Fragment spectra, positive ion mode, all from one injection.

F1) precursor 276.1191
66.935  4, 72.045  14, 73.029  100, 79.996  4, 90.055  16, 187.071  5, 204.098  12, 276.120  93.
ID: Composition C10H18N3O6+; not identified further. Confidence 0.96. RT = 705 s.
Annotated peaks: 276.120 C10H18N3O6+ precursor | 204.098 C7H14N3O4+ loss of C3H4O2 | 187.071 C7H11N2O4+ loss of C3H7NO2 | 90.055 C3H8NO2+ loss of C7H10N2O4 | 73.029 C3H5O2+ | 72.045 C3H6NO+

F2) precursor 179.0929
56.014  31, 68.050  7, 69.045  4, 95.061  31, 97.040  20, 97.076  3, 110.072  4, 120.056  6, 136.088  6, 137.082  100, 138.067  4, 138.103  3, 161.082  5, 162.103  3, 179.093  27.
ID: Composition C8H11N4O+; not identified further. Confidence 0.98. RT = 703 s.
Annotated peaks: 179.093 C8H11N4O+ precursor | 161.082 C8H9N4+ loss of H2O | 138.067 C6H8N3O+ loss of C2H3N | 137.082 C6H9N4+ loss of C2H2O | 136.088 C7H10N3+ loss of HNCO | 120.056 C6H6N3+ loss of C2H5NO | 97.040 C4H5N2O+ loss of C4H6N2 | 95.061 C5H7N2+ loss of C3H4N2O | 69.045 C3H5N2+ loss of C5H6N2O | 68.050 C4H6N+ loss of C4H5N3O | 56.014 C2H2NO+ loss of C6H9N3

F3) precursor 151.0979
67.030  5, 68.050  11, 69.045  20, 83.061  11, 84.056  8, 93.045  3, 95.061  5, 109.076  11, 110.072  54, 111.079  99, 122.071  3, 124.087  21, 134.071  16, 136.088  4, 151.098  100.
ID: Composition C7H11N4+; not identified further. Confidence 0.99. RT = 698 s.
Annotated peaks: 151.098 C7H11N4+ precursor | 134.071 C7H8N3+ loss of NH3 | 124.087 C6H10N3+ loss of HCN | 110.072 C5H8N3+ loss of C2H3N | 109.076 C6H9N2+ loss of CH2N2 | 95.061 C5H7N2+ loss of C2H4N2 | 84.056 C3H6N3+ loss of C4H5N | 83.061 C4H7N2+ loss of C3H4N2 | 69.045 C3H5N2+ loss of C4H6N2 | 68.050 C4H6N+ loss of C3H5N3 | 67.030 C3H3N2+ loss of C4H8N2

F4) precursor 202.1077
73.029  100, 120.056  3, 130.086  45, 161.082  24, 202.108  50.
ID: Composition C9H16NO4+; not identified further. Likely class: Carboxylic acids and derivatives. Confidence 0.99. RT = 698 s.
Annotated peaks: 202.108 C9H16NO4+ precursor | 161.082 C7H13O4+ loss of C2H3N | 130.086 C6H12NO2+ loss of C3H4O2 | 73.029 C3H5O2+ loss of C6H11NO2

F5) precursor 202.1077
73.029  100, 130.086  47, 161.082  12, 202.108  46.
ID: Composition C9H16NO4+; not identified further. Likely class: Carboxylic acids and derivatives. Confidence 0.99. RT = 703 s.
Annotated peaks: 202.108 C9H16NO4+ precursor | 130.086 C6H12NO2+ loss of C3H4O2 | 73.029 C3H5O2+ loss of C6H11NO2

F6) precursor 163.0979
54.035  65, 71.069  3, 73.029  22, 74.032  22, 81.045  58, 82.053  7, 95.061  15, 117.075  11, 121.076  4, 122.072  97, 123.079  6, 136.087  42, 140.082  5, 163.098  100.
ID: Composition C8H11N4+; not identified further. Confidence 0.99. RT = 704 s.
Annotated peaks: 163.098 C8H11N4+ precursor | 136.087 C7H10N3+ loss of HCN | 122.072 C6H8N3+ loss of C2H3N | 121.076 C7H9N2+ loss of CH2N2 | 95.061 C5H7N2+ loss of C3H4N2 | 81.045 C4H5N2+ loss of C4H6N2 | 54.035 C3H4N+ loss of C5H7N3

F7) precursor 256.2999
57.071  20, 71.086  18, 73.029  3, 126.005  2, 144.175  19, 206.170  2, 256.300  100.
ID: Composition C17H38N+; not identified further. Likely class: Organonitrogen compounds. Confidence 1.00. RT = 704 s.
Annotated peaks: 256.300 C17H38N+ precursor | 144.175 C9H22N+ loss of C8H16 | 71.086 C5H11+ loss of C12H27N | 57.071 C4H9+ loss of C13H29N

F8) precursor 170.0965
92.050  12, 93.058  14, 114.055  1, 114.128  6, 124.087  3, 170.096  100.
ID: Composition C12H12N+; not identified further. Likely class: Benzene and substituted derivatives. Confidence 1.00. RT = 708 s.
Annotated peaks: 170.096 C12H12N+ precursor | 93.058 C6H7N+• | 92.050 C6H6N+ loss of C6H6

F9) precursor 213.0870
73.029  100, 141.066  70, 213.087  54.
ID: C9H13N2O4+; most likely C9H12N2O4 as [M+H]+. No structure assigned. Confidence 0.92. RT = 709 s.
Annotated peaks: 213.087 C9H13N2O4+ precursor | 141.066 C6H9N2O2+ loss of C3H4O2 | 73.029 C3H5O2+ loss of C6H8N2O2

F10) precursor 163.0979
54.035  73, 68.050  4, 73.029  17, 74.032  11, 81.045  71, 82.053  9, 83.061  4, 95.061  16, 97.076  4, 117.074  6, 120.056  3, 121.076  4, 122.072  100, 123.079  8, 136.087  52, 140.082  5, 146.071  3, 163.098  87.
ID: Composition C8H11N4+; not identified further. Confidence 1.00. RT = 699 s.
Annotated peaks: 163.098 C8H11N4+ precursor | 136.087 C7H10N3+ loss of HCN | 122.072 C6H8N3+ loss of C2H3N | 97.076 C5H9N2+ loss of C3H2N2 | 95.061 C5H7N2+ loss of C3H4N2 | 81.045 C4H5N2+ loss of C4H6N2 | 54.035 C3H4N+ loss of C5H7N3

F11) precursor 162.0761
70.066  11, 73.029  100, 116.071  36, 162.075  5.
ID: Composition C6H12NO4+; not identified further. Confidence 0.99. RT = 707 s.
Annotated peaks: 162.075 C6H12NO4+ precursor | 116.071 C5H10NO2+ loss of CH2O2 | 73.029 C3H5O2+ loss of C3H7NO2 | 70.066 C4H8N+ loss of C2H4O4

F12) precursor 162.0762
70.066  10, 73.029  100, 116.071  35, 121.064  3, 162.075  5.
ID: Composition C6H12NO4+; not identified further. Confidence 0.99. RT = 701 s.
Annotated peaks: 162.075 C6H12NO4+ precursor | 116.071 C5H10NO2+ loss of CH2O2 | 73.029 C3H5O2+ loss of C3H7NO2 | 70.066 C4H8N+ loss of C2H4O4

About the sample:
Acquired on: Q Exactive HF
This injection: run type: blank
Dataset: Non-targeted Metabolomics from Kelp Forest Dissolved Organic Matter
